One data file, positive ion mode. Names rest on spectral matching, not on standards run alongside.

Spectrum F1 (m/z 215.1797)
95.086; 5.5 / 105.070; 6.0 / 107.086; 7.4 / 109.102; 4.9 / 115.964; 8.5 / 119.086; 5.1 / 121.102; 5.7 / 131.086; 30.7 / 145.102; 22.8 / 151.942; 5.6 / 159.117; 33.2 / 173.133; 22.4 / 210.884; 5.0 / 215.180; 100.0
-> The ion is C16H23+. Estimated probability 1.00. RT = 6.6 min.
Peak formulas, by exact mass: 95.086: C7H11+ loss of C9H12; 105.070: C8H9+ loss of C8H14; 107.086: C8H11+ loss of C8H12; 109.102: C8H13+ loss of C8H10; 119.086: C9H11+ loss of C7H12; 121.102: C9H13+ loss of C7H10; 131.086: C10H11+ loss of C6H12; 145.102: C11H13+ loss of C5H10; 159.117: C12H15+ loss of C4H8; 173.133: C13H17+ loss of C3H6; 215.180: precursor

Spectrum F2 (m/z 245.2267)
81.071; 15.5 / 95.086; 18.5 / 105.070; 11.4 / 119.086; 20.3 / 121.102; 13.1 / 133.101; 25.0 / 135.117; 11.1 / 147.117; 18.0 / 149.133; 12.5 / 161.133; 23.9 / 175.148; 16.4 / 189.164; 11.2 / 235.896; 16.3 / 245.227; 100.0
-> The ion is C18H29+. Possibly formed in the source. Estimated probability 1.00. RT = 6.5 min.
Peak formulas, by exact mass: 81.071: C6H9+ loss of C12H20; 95.086: C7H11+ loss of C11H18; 105.070: C8H9+ loss of C10H20; 119.086: C9H11+ loss of C9H18; 121.102: C9H13+ loss of C9H16; 133.101: C10H13+ loss of C8H16; 135.117: C10H15+ loss of C8H14; 147.117: C11H15+ loss of C7H14; 149.133: C11H17+ loss of C7H12; 161.133: C12H17+ loss of C6H12; 175.148: C13H19+ loss of C5H10; 189.164: C14H21+ loss of C4H8; 245.227: precursor

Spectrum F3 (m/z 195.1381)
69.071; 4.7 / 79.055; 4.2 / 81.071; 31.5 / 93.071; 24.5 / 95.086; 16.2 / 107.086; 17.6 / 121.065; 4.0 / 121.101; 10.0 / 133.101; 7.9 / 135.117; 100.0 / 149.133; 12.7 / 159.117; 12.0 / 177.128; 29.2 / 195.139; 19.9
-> The ion is C12H19O2+. Class: Lactones. Estimated probability 1.00. RT = 5.6 min.
Peak formulas, by exact mass: 69.071: C5H9+ loss of C7H10O2; 79.055: C6H7+ loss of C6H12O2; 81.071: C6H9+ loss of C6H10O2; 93.071: C7H9+ loss of C5H10O2; 95.086: C7H11+ loss of C5H8O2; 107.086: C8H11+ loss of C4H8O2; 121.065: C8H9O+ loss of C4H10O; 121.101: C9H13+ loss of C3H6O2; 133.101: C10H13+ loss of C2H6O2; 135.117: C10H15+ loss of C2H4O2; 149.133: C11H17+ loss of CH2O2; 159.117: C12H15+ loss of 2 H2O; 177.128: C12H17O+ loss of H2O; 195.139: precursor

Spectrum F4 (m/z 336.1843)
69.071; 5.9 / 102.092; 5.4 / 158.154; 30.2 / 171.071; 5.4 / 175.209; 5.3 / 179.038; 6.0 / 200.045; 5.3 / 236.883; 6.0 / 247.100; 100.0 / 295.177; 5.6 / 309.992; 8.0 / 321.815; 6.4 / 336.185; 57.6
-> Level 2: Hydroxychloroquine | C18H26ClN3O | [M+H]+ | Clc1ccc2c(NC(C)CCCN(CC)CCO)ccnc2c1 Regioisomers cannot be ruled out by MS2. (Organoheterocyclic compounds / Quinolines and derivatives). RT = 5.8 min.
Peak formulas, by exact mass: 69.071: C5H9+; 102.092: C5H12NO+; 158.154: C9H20NO+ loss of C9H7ClN2; 179.038: C9H8ClN2+ loss of C9H19NO; 247.100: C14H16ClN2+ loss of C4H11NO; 336.185: precursor

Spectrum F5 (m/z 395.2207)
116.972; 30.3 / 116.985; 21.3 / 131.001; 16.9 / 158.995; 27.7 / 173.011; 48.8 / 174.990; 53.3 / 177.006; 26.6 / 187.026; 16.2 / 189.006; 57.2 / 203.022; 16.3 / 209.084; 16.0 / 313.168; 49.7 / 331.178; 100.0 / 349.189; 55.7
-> Unassigned. RT = 6.7 min

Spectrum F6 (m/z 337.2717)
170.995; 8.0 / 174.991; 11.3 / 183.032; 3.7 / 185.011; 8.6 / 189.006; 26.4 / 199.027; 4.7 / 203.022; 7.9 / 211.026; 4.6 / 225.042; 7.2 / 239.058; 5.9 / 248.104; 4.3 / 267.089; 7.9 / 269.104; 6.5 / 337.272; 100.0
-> Unassigned. RT = 6.5 min

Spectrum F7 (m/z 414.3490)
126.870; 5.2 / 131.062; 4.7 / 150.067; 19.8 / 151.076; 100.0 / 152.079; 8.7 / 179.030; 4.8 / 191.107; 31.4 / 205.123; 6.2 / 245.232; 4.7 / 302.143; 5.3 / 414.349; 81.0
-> Unassigned. RT = 6.9 min

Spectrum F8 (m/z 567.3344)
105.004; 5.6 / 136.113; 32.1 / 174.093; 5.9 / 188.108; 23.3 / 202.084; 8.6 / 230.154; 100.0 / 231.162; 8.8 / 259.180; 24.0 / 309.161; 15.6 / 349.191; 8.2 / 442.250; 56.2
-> No confident match or formula. RT = 5.8 min

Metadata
Source: Homo sapiens
Acquired on: Q Exactive
Run details: extract: methanol-water (1:1); clinical group: rheumatoid arthritis; material: feces; method: C18 reverse phase, ESI positive, Q Exactive; treatment: anti-inflammatory diet; time: visit T1
Dataset: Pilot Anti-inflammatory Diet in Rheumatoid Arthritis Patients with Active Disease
Tags: rheumatoid arthritis, diet
